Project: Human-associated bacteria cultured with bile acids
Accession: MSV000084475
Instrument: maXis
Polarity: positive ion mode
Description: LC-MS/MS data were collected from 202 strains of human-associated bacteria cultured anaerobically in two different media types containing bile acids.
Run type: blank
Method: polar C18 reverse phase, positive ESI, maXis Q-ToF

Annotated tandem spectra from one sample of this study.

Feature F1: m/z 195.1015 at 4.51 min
30-100%: 135.0439 [C8H7O2+ (loss of C3H8O)] | 5-30%: 79.0497 84.0802 84.9622 91.0535 [C7H7+ (loss of C4H8O3)] 102.9511 107.0485 [C7H7O+ (loss of C4H8O2)] 110.9250 119.9510 124.1149 136.0379 148.9012 150.9714 154.9322 156.9396 166.9736 167.0429 175.1499 188.9706 | 0-5%: 135.0039
Annotation: Composition C11H15O3+; not identified further. Confidence 0.97.
Candidates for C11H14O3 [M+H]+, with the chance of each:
11% 4-(3-hydroxybutyl)benzoic acid, CC(O)CCc1ccc(C(=O)O)cc1
3% 4-(2-methoxypropyl)benzoic acid, COC(C)Cc1ccc(C(=O)O)cc1
86% something else

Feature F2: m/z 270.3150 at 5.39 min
30-100%: 186.2216 [C12H28N+ (loss of C6H12)] 270.3158 [C18H40N+ precursor] | 0-5%: 85.1028 102.1283 [C6H16N+ (loss of C12H24)] 132.9291 184.2068 [C12H26N+ (loss of C6H14)] 185.2119 187.2242 193.1984 245.0786
Annotation: Composition C18H40N+; not identified further. Likely class: Organonitrogen compounds. Confidence 1.00.

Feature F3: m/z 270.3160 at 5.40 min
30-100%: 186.2218 [C12H28N+ (loss of C6H12)] 270.3160 [C18H40N+ precursor] | 5-30%: 187.2248 | 0-5%: 84.9613 85.1016 100.1123 102.1278 [C6H16N+ (loss of C12H24)] 184.2073 185.2104
Annotation: Composition C18H40N+; not identified further. Confidence 1.00.

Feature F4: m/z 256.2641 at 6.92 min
30-100%: 256.2630 [C16H34NO+ precursor] | 5-30%: 88.0756 [C4H10NO+ (loss of C12H24)] 116.1064 [C6H14NO+ (loss of C10H20)] 130.1222 [C7H16NO+ (loss of C9H18)] | 0-5%: 85.1013 [C6H13+ (loss of C10H21NO)] 87.0972 89.8652 96.0810 [C6H10N+ (loss of C10H24O)] 97.1027 102.0931 119.9558 131.1267 144.1376 [C8H18NO+ (loss of C8H16)] 156.1353 157.0772 162.0581 169.0781 172.0872 186.1872 210.2299 211.1085
Annotation: Ion C16H34NO+, likely [M+H]+ of C16H33NO; structure open. Confidence 0.92.
